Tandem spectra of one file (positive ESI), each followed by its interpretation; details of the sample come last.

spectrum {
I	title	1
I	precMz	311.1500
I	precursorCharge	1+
83.0502 = 482 "C5H7O+"
93.0711 = 277 "C7H9+"
95.0865 = 300 "C7H11+"
97.0661 = 282 "C6H9O+"
107.0864 = 290 "C8H11+"
109.0655 = 292 "C7H9O+"
119.0860 = 306 "C9H11+"
123.0815 = 446
125.0600 = 280 "C7H9O2+"
135.0809 = 255 "C9H11O+"
145.1019 = 256 "C11H13+"
163.0760 = 340 "C10H11O2+"
173.0967 = 393 "C12H13O+"
177.0916 = 417 "C11H13O2+"
187.1127 = 315 "C13H15O+"
191.0705 = 348 "C11H11O3+"
191.1072 = 347 "C12H15O2+"
205.0865 = 402 "C12H13O3+"
205.1233 = 763 "C13H17O2+"
215.1075 = 408 "C14H15O2+ (C2H8O4 lost)"
233.0818 = 265 "C13H13O4+ (C3H10O2 lost)"
233.1178 = 999 "C14H17O3+ (C2H6O3 lost)"
247.1335 = 253 "C15H19O3+ (CH2O2 + H2O lost)"
261.1133 = 267 "C15H17O4+ (CH6O2 lost)"
265.1442 = 975 "C15H21O4+ (CH2O2 lost)"
279.1243 = 265 "C15H19O5+ (CH4O lost)"
293.1397 = 384 "C16H21O5+ (H2O lost)"
311.1524 = 611 "precursor"
}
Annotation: Ion C16H23O6+, likely [M+H]+ of C16H22O6; structure open. Observed at 6.8 min.

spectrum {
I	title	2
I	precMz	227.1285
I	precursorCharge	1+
81.0710 = 88 "C6H9+"
93.0707 = 101 "C7H9+"
95.0865 = 78 "C7H11+"
97.0657 = 85 "C6H9O+"
107.0499 = 547 "C7H7O+"
107.0864 = 138 "C8H11+"
109.0656 = 139 "C7H9O+"
113.0606 = 93 "C6H9O2+"
121.0656 = 85 "C8H9O+"
121.1018 = 212
123.0811 = 250
125.0968 = 74 "C8H13O+"
131.0861 = 92 "C10H11+ (C2H8O4 lost)"
135.0808 = 87 "C9H11O+ (C3H8O3 lost)"
139.0758 = 87 "C8H11O2+ (C4H8O2 lost)"
145.1016 = 122 "C11H13+ (CH6O4 lost)"
149.0966 = 214 "C10H13O+ (C2H6O3 lost)"
153.0553 = 295 "C8H9O3+ (C4H10O lost)"
153.0914 = 83 "C9H13O2+ (C3H6O2 lost)"
163.1123 = 186 "C11H15O+ (CH2O2 + H2O lost)"
167.0709 = 999 "C9H11O3+ (C3H8O lost)"
167.1073 = 159 "C10H15O2+ (C2H4O2 lost)"
169.0868 = 109 "C9H13O3+ (C3H6O lost)"
181.1225 = 80 "C11H17O2+ (CH2O2 lost)"
191.1073 = 225 "C12H15O2+ (2 H2O lost)"
195.1022 = 120 "C11H15O3+ (CH4O lost)"
209.1177 = 416 "C12H17O3+ (H2O lost)"
227.1279 = 101 "precursor"
}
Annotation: The ion is C12H19O4+. Observed at 6.8 min.

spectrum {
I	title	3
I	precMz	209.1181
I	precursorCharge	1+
79.0553 = 94 "C6H7+"
81.0709 = 144 "C6H9+"
83.0501 = 102 "C5H7O+"
91.0550 = 91 "C7H7+"
93.0708 = 228 "C7H9+"
95.0501 = 117 "C6H7O+"
95.0865 = 124 "C7H11+"
105.0706 = 115 "C8H9+"
107.0863 = 291 "C8H11+"
109.0656 = 188 "C7H9O+"
119.0861 = 109 "C9H11+ (C3H6O3 lost)"
121.0655 = 230 "C8H9O+ (C4H8O2 lost)"
121.1019 = 295
123.0811 = 137
131.0861 = 99 "C10H11+ (C2H6O3 lost)"
135.0809 = 255 "C9H11O+ (C3H6O2 lost)"
135.1173 = 204 "C10H15+ (C2H2O3 lost)"
145.1017 = 253 "C11H13+ (CH2O2 + H2O lost)"
149.0604 = 233 "C9H9O2+ (C3H8O lost)"
149.0967 = 643 "C10H13O+ (C2H4O2 lost)"
149.1329 = 140
151.0759 = 106 "C9H11O2+ (C3H6O lost)"
163.0755 = 91 "C10H11O2+ (C2H6O lost)"
163.1123 = 399 "C11H15O+ (CH2O2 lost)"
167.1074 = 125 "C10H15O2+ (C2H2O lost)"
191.1072 = 383 "C12H15O2+ (H2O lost)"
191.1438 = 97
209.1170 = 999 "precursor"
}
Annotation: The ion is C12H17O3+. May be an in-source fragment of scan 2. Observed at 6.8 min.

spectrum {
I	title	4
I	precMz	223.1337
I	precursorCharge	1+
58.0663 = 270
79.0553 = 302 "C6H7+"
91.0551 = 175 "C7H7+"
93.0708 = 849 "C7H9+"
95.0500 = 228 "C6H7O+"
107.0863 = 266 "C8H11+"
109.0655 = 183 "C7H9O+"
113.9643 = 193
119.0861 = 189 "C9H11+"
121.0655 = 643 "C8H9O+"
121.1018 = 319
123.0811 = 438
135.0809 = 287 "C9H11O+ (C4H8O2 lost)"
135.1173 = 195 "C10H15+ (C3H4O3 lost)"
145.1017 = 250 "C11H13+ (C2H6O3 lost)"
149.0967 = 288 "C10H13O+ (C3H6O2 lost)"
155.9754 = 224
159.1174 = 195 "C12H15+ (CH2O2 + H2O lost)"
159.9698 = 190
163.0761 = 291 "C10H11O2+ (C3H8O lost)"
163.1122 = 644 "C11H15O+ (C2H4O2 lost)"
165.0553 = 999 "C9H9O3+ (C4H10 lost)"
165.0916 = 326 "C10H13O2+ (C3H6O lost)"
177.0914 = 198 "C11H13O2+ (C2H6O lost)"
177.1280 = 256 "C12H17O+ (CH2O2 lost)"
181.1228 = 175 "C11H17O2+ (C2H2O lost)"
205.1231 = 510 "C13H17O2+ (H2O lost)"
223.1318 = 738 "precursor"
}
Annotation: The ion is C13H19O3+. Observed at 6.9 min.

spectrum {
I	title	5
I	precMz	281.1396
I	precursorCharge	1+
95.0501 = 363 "C6H7O+"
105.0707 = 387 "C8H9+"
107.0866 = 426 "C8H11+"
109.0655 = 540 "C7H9O+"
111.0450 = 570 "C6H7O2+"
119.0862 = 488 "C9H11+"
121.1021 = 412
123.0812 = 532
133.1020 = 539
135.0806 = 402 "C9H11O+"
147.0811 = 418 "C10H11O+"
151.0761 = 398 "C9H11O2+"
161.0966 = 526 "C11H13O+"
175.0761 = 501 "C11H11O2+"
175.1125 = 524 "C12H15O+"
189.0917 = 410 "C12H13O2+ (C3H8O3 lost)"
193.0868 = 410 "C11H13O3+ (C4H8O2 lost)"
193.1224 = 418 "C12H17O2+ (C3H4O3 lost)"
203.1074 = 814 "C13H15O2+ (C2H6O3 lost)"
207.1012 = 409 "C12H15O3+ (C3H6O2 lost)"
217.1244 = 360 "C14H17O2+ (CH2O2 + H2O lost)"
221.0812 = 510 "C12H13O4+ (C3H8O lost)"
221.1165 = 842 "C13H17O3+ (C2H4O2 lost)"
231.1020 = 493 "C14H15O3+ (CH6O2 lost)"
235.1326 = 633 "C14H19O3+ (CH2O2 lost)"
249.1123 = 493 "C14H17O4+ (CH4O lost)"
263.1290 = 611 "C15H19O4+ (H2O lost)"
281.1398 = 999 "precursor"
}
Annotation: The ion is C15H21O5+. Observed at 6.9 min.

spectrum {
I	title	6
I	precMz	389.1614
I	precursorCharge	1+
81.0711 = 350 "C6H9+"
83.0501 = 378 "C5H7O+"
93.0708 = 306 "C7H9+"
97.0657 = 327 "C6H9O+"
105.0710 = 339 "C8H9+"
107.0863 = 368 "C8H11+"
109.0657 = 362 "C7H9O+"
113.0603 = 262 "C6H9O2+"
119.0865 = 297 "C9H11+"
121.1017 = 307
123.0813 = 422
143.0864 = 296 "C11H11+"
145.1016 = 353 "C11H13+"
159.0814 = 296 "C11H11O+"
173.0968 = 262 "C12H13O+"
201.0919 = 292 "C13H13O2+"
227.1074 = 293 "C15H15O2+"
255.1391 = 270 "C17H19O2+"
265.1228 = 299 "C18H17O2+"
269.1183 = 386 "C17H17O3+"
283.1344 = 430 "C18H19O3+"
297.1489 = 380 "C19H21O3+ (C2H4O4 lost)"
329.1403 = 415 "C19H21O5+ (C2H4O2 lost)"
343.1543 = 354 "C20H23O5+ (CH2O2 lost)"
343.1917 = 283
371.1465 = 376 "C21H23O6+ (H2O lost)"
371.1920 = 344
389.1598 = 999 "precursor"
}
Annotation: The ion is C21H25O7+. Observed at 6.9 min.
Structure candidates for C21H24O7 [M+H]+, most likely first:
- COC(=O)C1(C)CCCC2C1CC1OC(=O)C23CC(c2ccoc2)OC(=O)C13: 8%
- 8-epidiosbulbin E acetate, CC(=O)OC1CC2C(=O)OC(c3ccoc3)CC2(C)C2CC3CC(C(=O)O3)C12: 4%
- not listed: 88%

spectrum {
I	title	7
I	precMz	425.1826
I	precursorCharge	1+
59.0503 = 999 "C3H7O+"
83.0501 = 165 "C5H7O+"
93.0707 = 156 "C7H9+"
95.0501 = 153 "C6H7O+"
107.0866 = 217 "C8H11+"
117.0918 = 175 "C6H13O2+"
119.0862 = 177 "C9H11+"
133.1018 = 172
135.0809 = 156 "C9H11O+"
145.1020 = 156 "C11H13+"
159.0814 = 156 "C11H11O+"
173.0974 = 227 "C12H13O+"
185.0970 = 153 "C13H13O+"
189.0920 = 167 "C12H13O2+"
199.1129 = 186 "C14H15O+"
201.0916 = 148 "C13H13O2+"
215.1083 = 154 "C14H15O2+"
227.1076 = 172 "C15H15O2+"
241.1234 = 183 "C16H17O2+"
269.1190 = 189
273.1131 = 189 "C16H17O4+"
287.1290 = 196 "C17H19O4+"
301.1445 = 200 "C18H21O4+"
315.1239 = 154 "C18H19O5+"
329.1392 = 266 "C19H21O5+ (C2H8O4 lost)"
347.1512 = 186 "C19H23O6+ (C2H6O3 lost)"
361.1651 = 153 "C20H25O6+ (CH2O2 + H2O lost)"
407.1702 = 165 "C21H27O8+ (H2O lost)"
}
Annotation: Ion C21H29O9+, likely [M+H]+ of C21H28O9; structure open. Observed at 6.9 min.

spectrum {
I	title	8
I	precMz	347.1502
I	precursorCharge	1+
83.0500 = 311 "C5H7O+"
93.0705 = 248 "C7H9+"
95.0502 = 242 "C6H7O+"
105.0708 = 316 "C8H9+"
107.0864 = 344 "C8H11+"
109.0654 = 298 "C7H9O+"
119.0861 = 283 "C9H11+"
123.0809 = 303
133.1018 = 270
145.1014 = 242 "C11H13+"
157.1018 = 441 "C12H13+"
159.1174 = 249 "C12H15+"
171.1167 = 287 "C13H15+"
173.0969 = 284 "C12H13O+"
199.1132 = 316 "C14H15O+"
213.1292 = 341 "C15H17O+"
227.1071 = 336 "C15H15O2+"
241.1231 = 446 "C16H17O2+"
255.1396 = 286 "C17H19O2+ (C2H4O4 lost)"
269.1181 = 354 "C17H17O3+ (C2H6O3 lost)"
283.1341 = 311 "C18H19O3+ (CH2O2 + H2O lost)"
283.1670 = 245
287.1298 = 429 "C17H19O4+ (C2H4O2 lost)"
301.1450 = 496 "C18H21O4+ (CH2O2 lost)"
301.1805 = 312
329.1417 = 453 "C19H21O5+ (H2O lost)"
329.1740 = 441
347.1499 = 999 "precursor"
}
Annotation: The ion is C19H23O6+. Possibly formed in the source. Observed at 7.0 min.

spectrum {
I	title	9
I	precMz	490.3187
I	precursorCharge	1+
81.0707 = 55 "C6H9+"
93.0708 = 69 "C7H9+"
95.0502 = 43 "C6H7O+"
95.0864 = 43 "C7H11+"
105.0707 = 47 "C8H9+"
109.0655 = 65 "C7H9O+"
110.0972 = 986 "C7H12N+"
111.1007 = 44
123.0809 = 52
151.0763 = 46 "C9H11O2+"
416.3161 = 106 "C26H42NO3+ (C2H2O3 lost)"
462.3238 = 40 "C27H44NO5+ (CO lost)"
472.3078 = 339 "C28H42NO5+ (H2O lost)"
473.3121 = 70
490.3188 = 999 "precursor"
}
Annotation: The ion is C28H44NO6+. Observed at 7.0 min.

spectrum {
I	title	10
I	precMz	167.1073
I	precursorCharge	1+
55.0190 = 138 "C3H3O+"
57.0346 = 352 "C3H5O+"
67.0553 = 80 "C5H7+"
79.0552 = 340 "C6H7+ (C4H8O2 lost)"
81.0709 = 163 "C6H9+ (C4H6O2 lost)"
83.0501 = 113 "C5H7O+ (C5H8O lost)"
91.0550 = 65 "C7H7+ (C3H8O2 lost)"
93.0708 = 441 "C7H9+ (C3H6O2 lost)"
95.0500 = 202 "C6H7O+ (C4H8O lost)"
95.0864 = 68 "C7H11+ (C3H4O2 lost)"
97.0656 = 97 "C6H9O+ (C4H6O lost)"
105.0707 = 249 "C8H9+ (C2H6O2 lost)"
107.0499 = 663 "C7H7O+ (C3H8O lost)"
107.0863 = 999 "C8H11+ (C2H4O2 lost)"
108.0897 = 65
109.0655 = 205 "C7H9O+ (C3H6O lost)"
111.0812 = 88 "C7H11O+ (C3H4O lost)"
121.0655 = 139 "C8H9O+ (C2H6O lost)"
121.1018 = 618
123.0812 = 84
125.0604 = 128 "C7H9O2+ (C3H6 lost)"
125.0968 = 96 "C8H13O+ (C2H2O lost)"
131.0861 = 123 "C10H11+ (2 H2O lost)"
139.0757 = 90 "C8H11O2+ (C2H4 lost)"
139.1122 = 146 "C9H15O+ (CO lost)"
149.0966 = 820 "C10H13O+ (H2O lost)"
150.1002 = 66
167.1071 = 569 "precursor"
}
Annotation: Ion C10H15O2+, likely [M+H]+ of C10H14O2; structure open. Observed at 7.0 min.

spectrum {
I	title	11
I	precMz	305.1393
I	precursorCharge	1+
109.0655 = 263 "C7H9O+"
119.0863 = 315 "C9H11+"
135.0810 = 277 "C9H11O+"
145.1014 = 298 "C11H13+"
157.1014 = 455 "C12H13+"
159.1174 = 321 "C12H15+"
171.1170 = 427 "C13H15+"
173.0969 = 291 "C12H13O+"
175.1125 = 303 "C12H15O+"
185.0959 = 370 "C13H13O+"
185.1329 = 283 "C14H17+"
189.0912 = 260 "C12H13O2+"
199.1122 = 443 "C14H15O+"
203.1070 = 361 "C13H15O2+"
213.0908 = 271 "C14H13O2+ (C3H8O3 lost)"
213.1267 = 270 "C15H17O+ (C2H4O4 lost)"
217.1225 = 377 "C14H17O2+ (C3H4O3 lost)"
227.1084 = 367 "C15H15O2+ (C2H6O3 lost)"
231.1028 = 296 "C14H15O3+ (C3H6O2 lost)"
231.1377 = 305 "C15H19O2+ (C2H2O3 lost)"
245.0806 = 264 "C14H13O4+ (C3H8O lost)"
245.1175 = 633 "C15H17O3+ (C2H4O2 lost)"
245.1549 = 390
259.1338 = 485 "C16H19O3+ (CH2O2 lost)"
259.1699 = 406
287.1294 = 398 "C17H19O4+ (H2O lost)"
287.1660 = 517
305.1413 = 999 "precursor"
}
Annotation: The ion is C17H21O5+. Observed at 7.1 min.

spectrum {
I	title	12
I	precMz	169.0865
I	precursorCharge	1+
79.0552 = 53 "C6H7+ (C3H6O3 lost)"
81.0709 = 391 "C6H9+ (C3H4O3 lost)"
91.0551 = 328 "C7H7+ (C2H6O3 lost)"
95.0499 = 70 "C6H7O+ (C3H6O2 lost)"
95.0864 = 53
99.0813 = 87
109.0655 = 999 "C7H9O+ (C2H4O2 lost)"
110.0685 = 59
111.0448 = 66 "C6H7O2+ (C3H6O lost)"
123.0810 = 339
127.0759 = 91 "C7H11O2+ (C2H2O lost)"
128.9513 = 82
137.0602 = 145 "C8H9O2+ (CH4O lost)"
141.0914 = 156
146.9618 = 107
151.0758 = 72 "C9H11O2+ (H2O lost)"
169.0868 = 428 "precursor"
}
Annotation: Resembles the [M+H-H2O]+ spectrum of Vanylglycol (COc1cc(C(O)CO)ccc1O, m/z 167.0703); the precursor differs by +H2. That gives C9H13O3+. The link is tentative. Observed at 7.1 min.

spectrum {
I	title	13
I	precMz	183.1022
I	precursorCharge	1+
67.0553 = 65 "C5H7+"
72.9381 = 57
79.0552 = 47 "C6H7+"
81.0709 = 117 "C6H9+"
90.9485 = 96
93.0707 = 49 "C7H9+ (C3H6O3 lost)"
95.0500 = 77 "C6H7O+ (C4H8O2 lost)"
95.0864 = 407 "C7H11+ (C3H4O3 lost)"
105.0706 = 114 "C8H9+ (C2H6O3 lost)"
107.0862 = 49 "C8H11+ (C2H4O3 lost)"
108.9590 = 57
109.0655 = 653 "C7H9O+ (C3H6O2 lost)"
109.1019 = 75 "C8H13+ (C2H2O3 lost)"
113.9644 = 361
119.0863 = 78 "C9H11+ (CH2O2 + H2O lost)"
121.1019 = 66
123.0449 = 85 "C7H7O2+ (C3H8O lost)"
123.0811 = 999
123.1172 = 55
124.0845 = 63
131.9748 = 321
137.0966 = 170
141.9592 = 62
151.0758 = 195 "C9H11O2+ (CH4O lost)"
155.0861 = 56
159.9697 = 134
165.0916 = 123 "C10H13O2+ (H2O lost)"
183.1020 = 176 "precursor"
}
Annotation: The ion is C10H15O3+. Observed at 7.1 min.

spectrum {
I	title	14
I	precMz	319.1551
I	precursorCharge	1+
97.0657 = 346 "C6H9O+"
99.0449 = 352 "C5H7O2+"
105.0708 = 224 "C8H9+"
119.0860 = 238 "C9H11+"
131.0861 = 211 "C10H11+"
143.0860 = 256 "C11H11+"
145.1018 = 212 "C11H13+"
157.1019 = 286 "C12H13+"
159.1176 = 258 "C12H15+"
171.1174 = 275 "C13H15+"
185.0968 = 224 "C13H13O+"
185.1326 = 288 "C14H17+"
187.1125 = 212 "C13H15O+"
199.1125 = 332 "C14H15O+"
203.1076 = 209 "C13H15O2+"
213.0918 = 217 "C14H13O2+"
213.1281 = 292 "C15H17O+"
227.1078 = 217 "C15H15O2+ (C3H8O3 lost)"
227.1434 = 245 "C16H19O+ (C2H4O4 lost)"
231.1016 = 225 "C14H15O3+ (C4H8O2 lost)"
231.1374 = 272 "C15H19O2+ (C3H4O3 lost)"
241.1233 = 287 "C16H17O2+ (C2H6O3 lost)"
245.1169 = 255 "C15H17O3+ (C3H6O2 lost)"
255.1390 = 212 "C17H19O2+ (CH2O2 + H2O lost)"
259.1331 = 370 "C16H19O3+ (C2H4O2 lost)"
273.1496 = 427 "C17H21O3+ (CH2O2 lost)"
301.1448 = 365 "C18H21O4+ (H2O lost)"
319.1557 = 999 "precursor"
}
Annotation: The ion is C18H23O5+. Observed at 7.1 min.

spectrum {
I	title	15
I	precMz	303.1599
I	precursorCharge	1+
93.0710 = 380 "C7H9+"
95.0500 = 252 "C6H7O+"
107.0861 = 344 "C8H11+"
119.0863 = 241 "C9H11+"
121.1020 = 272
123.0811 = 244
126.0225 = 364
135.1170 = 315 "C10H15+"
157.1013 = 280 "C12H13+"
159.1173 = 332 "C12H15+"
161.0965 = 246 "C11H13O+"
169.1020 = 303 "C13H13+"
171.1169 = 311 "C13H15+"
173.0966 = 250 "C12H13O+"
177.1276 = 354 "C12H17O+"
183.1174 = 271 "C14H15+"
197.0967 = 260 "C14H13O+"
197.1339 = 279 "C15H17+"
201.0922 = 241 "C13H13O2+"
211.1130 = 246 "C15H15O+ (C3H8O3 lost)"
215.1077 = 377 "C14H15O2+ (C4H8O2 lost)"
229.1232 = 337 "C15H17O2+ (C3H6O2 lost)"
243.1020 = 414 "C15H15O3+ (C3H8O lost)"
243.1399 = 540 "C16H19O2+ (C2H4O2 lost)"
257.1173 = 313 "C16H17O3+ (C2H6O lost)"
257.1549 = 530 "C17H21O2+ (CH2O2 lost)"
285.1497 = 424 "C18H21O3+ (H2O lost)"
303.1606 = 999 "precursor"
}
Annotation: The ion is C18H23O4+. Observed at 7.1 min.

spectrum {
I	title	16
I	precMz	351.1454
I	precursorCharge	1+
83.0502 = 342 "C5H7O+"
99.0449 = 360 "C5H7O2+"
107.0865 = 430 "C8H11+"
119.0860 = 366 "C9H11+"
123.0812 = 464
157.1021 = 371 "C12H13+"
159.1170 = 415 "C12H15+"
171.1163 = 343 "C13H15+"
185.0969 = 389 "C13H13O+"
187.1132 = 364 "C13H15O+"
189.0915 = 360 "C12H13O2+"
199.1123 = 341 "C14H15O+"
203.1071 = 521 "C13H15O2+"
213.0917 = 435 "C14H13O2+"
217.1228 = 354 "C14H17O2+"
227.1083 = 348 "C15H15O2+"
231.1029 = 599 "C14H15O3+"
245.1176 = 554 "C15H17O3+"
255.1386 = 344 "C17H19O2+ (CH4O5 lost)"
273.1163 = 521 "C16H17O4+ (C2H6O3 lost)"
273.1493 = 443 "C17H21O3+ (CH2O4 lost)"
291.1249 = 659 "C16H19O5+ (C2H4O2 lost)"
305.1398 = 474 "C17H21O5+ (CH2O2 lost)"
305.1760 = 352
315.1607 = 400
333.1338 = 407 "C18H21O6+ (H2O lost)"
333.1714 = 619
351.1449 = 999 "precursor"
}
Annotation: The ion is C18H23O7+. Observed at 7.1 min.

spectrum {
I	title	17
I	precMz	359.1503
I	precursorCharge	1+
83.0501 = 269 "C5H7O+"
93.0707 = 269 "C7H9+"
95.0864 = 312 "C7H11+"
97.0658 = 293 "C6H9O+"
107.0862 = 339 "C8H11+"
109.0656 = 350 "C7H9O+"
121.0657 = 278 "C8H9O+"
123.0812 = 354
133.1016 = 275
149.0966 = 268 "C10H13O+"
157.1018 = 372 "C12H13+"
183.1174 = 320 "C14H15+"
185.1326 = 314 "C14H17+"
189.0921 = 293 "C12H13O2+"
211.1125 = 313 "C15H15O+"
225.1288 = 343 "C16H17O+"
239.1086 = 372 "C16H15O2+"
239.1439 = 273 "C17H19O+"
253.1256 = 396 "C17H17O2+"
257.1543 = 288 "C17H21O2+"
267.1385 = 288 "C18H19O2+ (C2H4O4 lost)"
285.1151 = 274 "C17H17O4+ (C3H6O2 lost)"
299.1288 = 594 "C18H19O4+ (C2H4O2 lost)"
313.1442 = 292 "C19H21O4+ (CH2O2 lost)"
313.1803 = 343
341.1397 = 325 "C20H21O5+ (H2O lost)"
341.1760 = 299
359.1483 = 999 "precursor"
}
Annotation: The ion is C20H23O6+. Observed at 7.1 min.

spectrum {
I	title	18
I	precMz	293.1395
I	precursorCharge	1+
107.0861 = 332 "C8H11+"
109.0657 = 293 "C7H9O+"
119.0863 = 266 "C9H11+"
121.1018 = 310
123.0811 = 484
131.0860 = 289 "C10H11+"
133.1015 = 322
145.1020 = 294 "C11H13+"
155.0687 = 436
159.0809 = 333 "C11H11O+"
159.1174 = 435 "C12H15+"
161.0964 = 258 "C11H13O+"
163.0760 = 264 "C10H11O2+"
173.0968 = 620 "C12H13O+"
175.1122 = 262 "C12H15O+"
177.0913 = 280 "C11H13O2+"
187.1123 = 569 "C13H15O+"
189.1275 = 260 "C13H17O+"
205.1238 = 438 "C13H17O2+ (C3H4O3 lost)"
215.1074 = 394 "C14H15O2+ (C2H6O3 lost)"
219.1018 = 383 "C13H15O3+ (C3H6O2 lost)"
219.1375 = 458 "C14H19O2+ (C2H2O3 lost)"
233.0803 = 257 "C13H13O4+ (C3H8O lost)"
233.1173 = 593 "C14H17O3+ (C2H4O2 lost)"
247.1331 = 378 "C15H19O3+ (CH2O2 lost)"
261.1137 = 345 "C15H17O4+ (CH4O lost)"
275.1297 = 302 "C16H19O4+ (H2O lost)"
293.1403 = 999 "precursor"
}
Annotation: The ion is C16H21O5+. Observed at 7.2 min.

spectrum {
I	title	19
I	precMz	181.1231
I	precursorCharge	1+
67.0554 = 68 "C5H7+"
69.0347 = 66 "C4H5O+"
79.0553 = 121 "C6H7+"
81.0710 = 82 "C6H9+"
83.0866 = 56 "C6H11+ (C5H6O2 lost)"
93.0709 = 341 "C7H9+ (C4H8O2 lost)"
95.0502 = 57 "C6H7O+ (C5H10O lost)"
95.0865 = 135 "C7H11+ (C4H6O2 lost)"
97.0658 = 67 "C6H9O+ (C5H8O lost)"
105.0707 = 94 "C8H9+ (C3H8O2 lost)"
107.0864 = 245 "C8H11+ (C3H6O2 lost)"
111.0812 = 83 "C7H11O+ (C4H6O lost)"
116.9729 = 96
119.0863 = 108 "C9H11+ (C2H6O2 lost)"
121.0656 = 219 "C8H9O+ (C3H8O lost)"
121.1019 = 999
122.1051 = 82
123.0812 = 800
125.0604 = 88 "C7H9O2+ (C4H8 lost)"
135.0811 = 148 "C9H11O+ (C2H6O lost)"
135.1174 = 257 "C10H15+ (CH2O2 lost)"
139.0759 = 144 "C8H11O2+ (C3H6 lost)"
139.1122 = 65 "C9H15O+ (C2H2O lost)"
145.1018 = 106 "C11H13+ (2 H2O lost)"
163.0397 = 107
163.0762 = 68
163.1123 = 450 "C11H15O+ (H2O lost)"
181.1231 = 472 "precursor"
}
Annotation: The ion is C11H17O2+. Observed at 7.3 min.

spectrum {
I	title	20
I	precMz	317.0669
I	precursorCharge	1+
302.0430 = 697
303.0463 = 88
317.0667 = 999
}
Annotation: The ion is C16H13O7+. Observed at 7.3 min.

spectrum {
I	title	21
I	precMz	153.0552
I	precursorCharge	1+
55.0189 = 81 "C3H3O+ (C5H6O2 lost)"
79.0552 = 116 "C6H7+ (C2H2O3 lost)"
83.0501 = 65 "C5H7O+ (C3H2O2 lost)"
93.0708 = 108
95.0500 = 47 "C6H7O+ (C2H2O2 lost)"
97.0657 = 425 "C6H9O+ (C2O2 lost)"
107.0863 = 69
111.0448 = 112 "C6H7O2+ (C2H2O lost)"
111.0812 = 131
125.0603 = 999 "C7H9O2+ (CO lost)"
126.0636 = 55
143.0708 = 706
144.0741 = 46
153.0552 = 326 "precursor"
}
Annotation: The ion is C8H9O3+. Observed at 7.3 min.

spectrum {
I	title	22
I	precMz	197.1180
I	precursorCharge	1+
67.0553 = 128 "C5H7+"
79.0552 = 96 "C6H7+"
81.0709 = 213 "C6H9+"
83.0867 = 88 "C6H11+"
90.9485 = 108
91.0552 = 372 "C7H7+"
93.0707 = 224 "C7H9+"
95.0500 = 108 "C6H7O+"
95.0864 = 318 "C7H11+"
97.0658 = 117 "C6H9O+"
105.0706 = 109 "C8H9+ (C3H8O3 lost)"
107.0863 = 111 "C8H11+ (C3H6O3 lost)"
109.0656 = 232 "C7H9O+ (C4H8O2 lost)"
109.1020 = 238 "C8H13+ (C3H4O3 lost)"
113.9644 = 350
119.0862 = 645 "C9H11+ (C2H6O3 lost)"
121.0655 = 569 "C8H9O+ (C3H8O2 lost)"
121.1019 = 104
123.0811 = 575
131.9748 = 314
133.1015 = 103
137.0603 = 310 "C8H9O2+ (C3H8O lost)"
137.0966 = 999
139.0759 = 126
147.0810 = 146 "C10H11O+ (CH6O2 lost)"
165.0916 = 565 "C10H13O2+ (CH4O lost)"
179.1074 = 196 "C11H15O2+ (H2O lost)"
197.1177 = 217 "precursor"
}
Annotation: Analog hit: Methyl jasmonate | CCC=CCC1C(=O)CCC1CC(=O)OC | [M+H]+ | delta -28.0313 | -C2H4. Likely C11H16O3, observed as [M+H]+. The link is tentative. Observed at 7.3 min.

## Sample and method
Listed for the study as a whole: Synechococcus, environmental samples
Mass spectrometer: Q Exactive
This injection: method: Pos mode, MS2
Title: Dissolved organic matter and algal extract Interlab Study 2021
